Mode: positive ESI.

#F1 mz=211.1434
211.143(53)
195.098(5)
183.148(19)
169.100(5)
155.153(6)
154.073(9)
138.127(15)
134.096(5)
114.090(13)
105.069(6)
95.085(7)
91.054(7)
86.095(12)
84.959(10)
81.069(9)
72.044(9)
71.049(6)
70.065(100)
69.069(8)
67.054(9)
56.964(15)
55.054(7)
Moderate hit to Cyclo(proline-leucine), C1(=O)NC(CC(C)C)C(=O)N2CCCC12; C11H18N2O2 as [M+H]+. The formula is firmer than the structure. RT = 9.1 min.
Assigned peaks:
- 70.065 C4H8N+
- 72.044 C3H6NO+
- 86.095 C5H12N+
- 114.090 C6H12NO+
- 138.127 C9H16N+
- 155.153 C9H19N2+
- 183.148 C10H19N2O+
- 211.143 precursor

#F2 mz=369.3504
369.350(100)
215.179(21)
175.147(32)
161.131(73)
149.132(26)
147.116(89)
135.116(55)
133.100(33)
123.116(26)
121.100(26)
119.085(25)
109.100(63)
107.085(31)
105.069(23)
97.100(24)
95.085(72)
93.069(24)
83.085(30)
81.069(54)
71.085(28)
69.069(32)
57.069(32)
The ion is C27H45+. (p = 1.00). RT = 9.1 min.
Assigned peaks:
- 57.069 C4H9+
- 69.069 C5H9+
- 71.085 C5H11+
- 81.069 C6H9+
- 83.085 C6H11+
- 93.069 C7H9+
- 95.085 C7H11+
- 97.100 C7H13+
- 105.069 C8H9+
- 107.085 C8H11+
- 109.100 C8H13+
- 119.085 C9H11+
- 121.100 C9H13+
- 123.116 C9H15+
- 133.100 C10H13+
- 135.116 C10H15+
- 147.116 C11H15+
- 149.132 C11H17+
- 161.131 C12H17+
- 175.147 C13H19+
- 215.179 C16H23+
- 369.350 precursor

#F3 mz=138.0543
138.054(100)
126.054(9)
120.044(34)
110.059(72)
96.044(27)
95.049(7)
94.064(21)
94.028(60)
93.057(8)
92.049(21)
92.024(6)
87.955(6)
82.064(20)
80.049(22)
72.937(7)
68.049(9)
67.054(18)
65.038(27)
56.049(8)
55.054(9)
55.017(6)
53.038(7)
The ion is C7H8NO2+. (p = 0.99). RT = 9.1 min.
Assigned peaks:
- 53.038 C4H5+
- 55.017 C3H3O+
- 55.054 C4H7+
- 56.049 C3H6N+
- 65.038 C5H5+
- 67.054 C5H7+
- 68.049 C4H6N+
- 80.049 C5H6N+
- 82.064 C5H8N+
- 92.049 C6H6N+
- 93.057 C6H7N+•
- 94.028 C5H4NO+
- 94.064 C6H8N+
- 95.049 C6H7O+
- 96.044 C5H6NO+
- 110.059 C6H8NO+
- 120.044 C7H6NO+
- 138.054 precursor

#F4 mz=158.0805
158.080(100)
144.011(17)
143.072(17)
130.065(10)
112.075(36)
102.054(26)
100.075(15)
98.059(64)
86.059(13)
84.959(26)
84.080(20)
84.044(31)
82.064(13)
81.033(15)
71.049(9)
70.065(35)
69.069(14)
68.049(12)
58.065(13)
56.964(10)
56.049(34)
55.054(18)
The ion is C7H12NO3+. (p = 0.97). RT = 9.1 min.
Assigned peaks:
- 55.054 C4H7+
- 56.049 C3H6N+
- 58.065 C3H8N+
- 68.049 C4H6N+
- 69.069 C5H9+
- 70.065 C4H8N+
- 71.049 C4H7O+
- 81.033 C5H5O+
- 82.064 C5H8N+
- 84.044 C4H6NO+
- 84.080 C5H10N+
- 86.059 C4H8NO+
- 98.059 C5H8NO+
- 100.075 C5H10NO+
- 102.054 C4H8NO2+
- 112.075 C6H10NO+
- 158.080 precursor

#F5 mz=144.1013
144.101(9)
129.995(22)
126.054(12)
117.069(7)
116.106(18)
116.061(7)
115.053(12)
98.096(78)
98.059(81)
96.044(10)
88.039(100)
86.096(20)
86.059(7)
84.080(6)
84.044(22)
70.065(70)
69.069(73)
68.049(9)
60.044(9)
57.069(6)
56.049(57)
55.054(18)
The ion is C7H14NO2+. (p = 0.99). RT = 9.1 min.
Assigned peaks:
- 55.054 C4H7+
- 56.049 C3H6N+
- 57.069 C4H9+
- 60.044 C2H6NO+
- 68.049 C4H6N+
- 69.069 C5H9+
- 70.065 C4H8N+
- 84.044 C4H6NO+
- 84.080 C5H10N+
- 86.059 C4H8NO+
- 86.096 C5H12N+
- 88.039 C3H6NO2+
- 96.044 C5H6NO+
- 98.059 C5H8NO+
- 98.096 C6H12N+
- 116.106 C6H14NO+
- 144.101 precursor

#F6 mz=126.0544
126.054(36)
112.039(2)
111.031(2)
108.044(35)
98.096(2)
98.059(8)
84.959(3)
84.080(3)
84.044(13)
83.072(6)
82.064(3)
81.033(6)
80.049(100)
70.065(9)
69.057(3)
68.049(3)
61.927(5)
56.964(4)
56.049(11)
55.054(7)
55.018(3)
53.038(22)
The ion is C6H8NO2+. (p = 1.00). RT = 9.1 min.
Assigned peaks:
- 53.038 C4H5+
- 55.054 C4H7+
- 56.049 C3H6N+
- 70.065 C4H8N+
- 80.049 C5H6N+
- 81.033 C5H5O+
- 84.044 C4H6NO+
- 98.059 C5H8NO+
- 108.044 C6H6NO+
- 126.054 precursor

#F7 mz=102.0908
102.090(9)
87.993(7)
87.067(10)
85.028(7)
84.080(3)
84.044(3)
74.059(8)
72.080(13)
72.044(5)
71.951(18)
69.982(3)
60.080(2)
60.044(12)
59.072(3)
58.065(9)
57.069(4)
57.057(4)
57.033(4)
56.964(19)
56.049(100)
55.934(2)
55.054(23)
The ion is C5H12NO+. (p = 1.00). RT = 9.1 min.
Assigned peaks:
- 55.054 C4H7+
- 56.049 C3H6N+
- 57.033 C3H5O+
- 58.065 C3H8N+
- 60.044 C2H6NO+
- 72.044 C3H6NO+
- 72.080 C4H10N+
- 74.059 C3H8NO+
- 102.090 precursor

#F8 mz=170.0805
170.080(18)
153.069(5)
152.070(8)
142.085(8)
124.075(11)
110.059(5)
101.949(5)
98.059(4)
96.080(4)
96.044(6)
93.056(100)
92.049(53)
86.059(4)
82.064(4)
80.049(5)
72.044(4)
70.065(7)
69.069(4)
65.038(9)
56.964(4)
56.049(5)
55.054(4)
Likely formula C8H11NO3 ([M+H]+, ion C8H12NO3+). (p = 0.72). RT = 9.1 min.
Possible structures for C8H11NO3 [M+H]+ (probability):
- pyridoxine, Cc1ncc(CO)c(CO)c1O: 0.12
- 2-hydroxy-1-[1-(2-hydroxyethyl)pyrrol-2-yl]ethanone, O=C(CO)c1cccn1CCO: 0.06
- 7-(hydroxymethyl)-2,3-dihydro-1H-pyrrolizine-1,2-diol, OCc1ccn2c1C(O)C(O)C2: 0.04
- not listed: 0.78
Assigned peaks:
- 56.049 C3H6N+
- 65.038 C5H5+
- 69.069 C5H9+
- 70.065 C4H8N+
- 72.044 C3H6NO+
- 80.049 C5H6N+
- 82.064 C5H8N+
- 86.059 C4H8NO+
- 92.049 C6H6N+
- 93.056 C6H7N+•
- 96.044 C5H6NO+
- 96.080 C6H10N+
- 98.059 C5H8NO+
- 110.059 C6H8NO+
- 124.075 C7H10NO+
- 142.085 C7H12NO2+
- 152.070 C8H10NO2+
- 170.080 precursor

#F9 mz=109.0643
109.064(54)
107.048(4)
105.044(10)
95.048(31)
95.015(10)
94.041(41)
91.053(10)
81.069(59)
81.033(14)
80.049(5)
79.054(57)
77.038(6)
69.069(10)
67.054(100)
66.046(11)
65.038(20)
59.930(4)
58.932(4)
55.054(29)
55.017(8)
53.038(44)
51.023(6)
The ion is C7H9O+. (p = 1.00). RT = 9.1 min.
Assigned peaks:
- 51.023 C4H3+
- 53.038 C4H5+
- 55.017 C3H3O+
- 55.054 C4H7+
- 65.038 C5H5+
- 67.054 C5H7+
- 77.038 C6H5+
- 79.054 C6H7+
- 81.033 C5H5O+
- 81.069 C6H9+
- 91.053 C7H7+
- 94.041 C6H6O+•
- 95.048 C6H7O+
- 109.064 precursor

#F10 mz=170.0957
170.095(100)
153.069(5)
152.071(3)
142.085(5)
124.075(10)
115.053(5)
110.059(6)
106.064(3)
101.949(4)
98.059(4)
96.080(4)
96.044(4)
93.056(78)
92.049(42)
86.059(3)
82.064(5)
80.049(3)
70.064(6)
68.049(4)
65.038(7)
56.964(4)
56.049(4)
The ion is C12H12N+. (p = 1.00). RT = 9.1 min.
Assigned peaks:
- 56.049 C3H6N+
- 65.038 C5H5+
- 68.049 C4H6N+
- 70.064 C4H8N+
- 82.064 C5H8N+
- 92.049 C6H6N+
- 93.056 C6H7N+•
- 106.064 C7H8N+
- 115.053 C9H7+
- 153.069 C12H9+
- 170.095 precursor

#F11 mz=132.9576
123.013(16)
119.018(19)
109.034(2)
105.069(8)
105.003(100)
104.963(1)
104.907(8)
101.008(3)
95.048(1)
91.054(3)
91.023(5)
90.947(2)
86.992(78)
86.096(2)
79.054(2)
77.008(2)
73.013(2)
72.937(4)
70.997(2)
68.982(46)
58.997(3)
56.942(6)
Unknown. RT = 9.1 min

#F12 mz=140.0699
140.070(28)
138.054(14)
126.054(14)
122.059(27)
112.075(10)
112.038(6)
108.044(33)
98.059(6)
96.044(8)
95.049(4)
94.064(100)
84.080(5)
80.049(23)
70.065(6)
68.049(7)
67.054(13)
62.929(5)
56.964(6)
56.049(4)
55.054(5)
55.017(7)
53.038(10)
The ion is C7H10NO2+. (p = 1.00). RT = 9.1 min.
Possible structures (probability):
- deferiprone, Cc1c(O)c(=O)ccn1C as [M+H]+: 0.07
- 5-(hydroxymethyl)-1-methylpyrrole-2-carbaldehyde, Cn1c(C=O)ccc1CO as [M+H]+: 0.06
- 1,4-dimethylpyridin-1-ium-2,3-diol, Cc1cc[n+](C)c(O)c1O as [M+H]+: 0.03
- not listed: 0.84
Assigned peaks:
- 53.038 C4H5+
- 55.017 C3H3O+
- 55.054 C4H7+
- 67.054 C5H7+
- 68.049 C4H6N+
- 70.065 C4H8N+
- 80.049 C5H6N+
- 84.080 C5H10N+
- 94.064 C6H8N+
- 96.044 C5H6NO+
- 98.059 C5H8NO+
- 108.044 C6H6NO+
- 112.038 C5H6NO2+
- 112.075 C6H10NO+
- 122.059 C7H8NO+
- 126.054 C6H8NO2+
- 140.070 precursor

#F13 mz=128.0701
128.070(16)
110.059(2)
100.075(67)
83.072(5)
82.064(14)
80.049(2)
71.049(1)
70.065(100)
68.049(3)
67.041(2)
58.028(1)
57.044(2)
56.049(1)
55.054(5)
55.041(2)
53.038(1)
The ion is C6H10NO2+. (p = 0.99). RT = 9.2 min.
Possible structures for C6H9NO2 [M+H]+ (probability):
- 5,6,7,7a-tetrahydro-3H-pyrrolo[1,2-c][1,3]oxazol-1-one, O=C1OCN2CCCC12: 0.21
- not listed: 0.79
Assigned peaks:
- 55.054 C4H7+
- 70.065 C4H8N+
- 82.064 C5H8N+
- 100.075 C5H10NO+
- 128.070 precursor

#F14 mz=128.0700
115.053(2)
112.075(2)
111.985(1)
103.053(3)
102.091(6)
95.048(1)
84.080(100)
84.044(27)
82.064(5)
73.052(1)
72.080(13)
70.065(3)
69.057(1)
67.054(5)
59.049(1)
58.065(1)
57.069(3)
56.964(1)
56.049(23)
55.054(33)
The ion is C6H10NO2+. (p = 0.99). RT = 9.2 min.
Assigned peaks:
- 55.054 C4H7+
- 56.049 C3H6N+
- 67.054 C5H7+
- 72.080 C4H10N+
- 82.064 C5H8N+
- 84.044 C4H6NO+
- 84.080 C5H10N+

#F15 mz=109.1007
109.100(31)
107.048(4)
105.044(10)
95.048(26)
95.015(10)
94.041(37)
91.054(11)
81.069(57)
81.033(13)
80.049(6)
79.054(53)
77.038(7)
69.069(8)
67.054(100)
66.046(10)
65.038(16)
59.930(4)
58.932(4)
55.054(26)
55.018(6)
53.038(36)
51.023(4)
The ion is C8H13+. (p = 0.99). RT = 9.2 min.
Assigned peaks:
- 51.023 C4H3+
- 53.038 C4H5+
- 55.054 C4H7+
- 65.038 C5H5+
- 67.054 C5H7+
- 69.069 C5H9+
- 79.054 C6H7+
- 81.069 C6H9+
- 109.100 precursor

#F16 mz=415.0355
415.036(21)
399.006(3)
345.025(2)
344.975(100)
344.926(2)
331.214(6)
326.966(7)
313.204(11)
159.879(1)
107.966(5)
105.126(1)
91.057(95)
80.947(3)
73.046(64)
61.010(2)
No confident match or formula. RT = 9.2 min

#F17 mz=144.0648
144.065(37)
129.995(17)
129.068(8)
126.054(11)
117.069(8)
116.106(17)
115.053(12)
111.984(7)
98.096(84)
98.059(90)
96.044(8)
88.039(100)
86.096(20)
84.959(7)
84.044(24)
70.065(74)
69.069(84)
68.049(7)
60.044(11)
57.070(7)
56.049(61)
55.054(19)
The ion is C6H10NO3+. (p = 0.98). RT = 9.2 min.
Assigned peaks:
- 55.054 C4H7+
- 56.049 C3H6N+
- 57.070 C4H9+
- 60.044 C2H6NO+
- 68.049 C4H6N+
- 69.069 C5H9+
- 70.065 C4H8N+
- 84.044 C4H6NO+
- 88.039 C3H6NO2+
- 96.044 C5H6NO+
- 98.059 C5H8NO+
- 126.054 C6H8NO2+
- 144.065 precursor

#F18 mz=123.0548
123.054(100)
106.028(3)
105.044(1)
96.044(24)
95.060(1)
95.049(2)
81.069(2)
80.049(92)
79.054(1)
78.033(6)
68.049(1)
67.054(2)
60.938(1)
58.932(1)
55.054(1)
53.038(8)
Level 2: Nicotinamide | C6H6N2O | [M+H]+ | NC(=O)c1cccnc1. RT = 9.2 min.
Assigned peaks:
- 53.038 C4H5+
- 68.049 C4H6N+
- 78.033 C5H4N+
- 80.049 C5H6N+
- 96.044 C5H6NO+
- 105.044 C6H5N2+
- 106.028 C6H4NO+
- 123.054 precursor

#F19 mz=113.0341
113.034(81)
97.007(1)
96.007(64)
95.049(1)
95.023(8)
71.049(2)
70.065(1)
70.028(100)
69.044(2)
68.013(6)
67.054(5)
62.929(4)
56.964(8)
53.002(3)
Likely formula C4H4N2O2 ([M+H]+, ion C4H5N2O2+). Likely class: Diazines. (p = 0.98). RT = 9.2 min.
Possible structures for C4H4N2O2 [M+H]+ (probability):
- Uracil, O=c1cc[nH]c(=O)[nH]1: 0.41
- not listed: 0.59
Assigned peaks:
- 68.013 C3H2NO+
- 70.028 C3H4NO+
- 95.023 C4H3N2O+
- 96.007 C4H2NO2+
- 113.034 precursor

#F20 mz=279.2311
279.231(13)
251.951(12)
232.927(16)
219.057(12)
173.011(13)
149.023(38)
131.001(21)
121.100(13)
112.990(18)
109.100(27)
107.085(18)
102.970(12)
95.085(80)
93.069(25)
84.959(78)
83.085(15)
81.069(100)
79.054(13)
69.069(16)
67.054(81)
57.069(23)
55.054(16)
Tentative composition C18H31O2+. (p = 0.72). RT = 9.2 min.
Assigned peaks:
- 55.054 C4H7+
- 57.069 C4H9+
- 67.054 C5H7+
- 69.069 C5H9+
- 79.054 C6H7+
- 81.069 C6H9+
- 83.085 C6H11+
- 93.069 C7H9+
- 95.085 C7H11+
- 107.085 C8H11+
- 109.100 C8H13+
- 121.100 C9H13+
- 279.231 precursor

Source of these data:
Mass spectrometer: Orbitrap Fusion Lumos
Method: C18 HSS T3, positive mode
Run type: blank
Data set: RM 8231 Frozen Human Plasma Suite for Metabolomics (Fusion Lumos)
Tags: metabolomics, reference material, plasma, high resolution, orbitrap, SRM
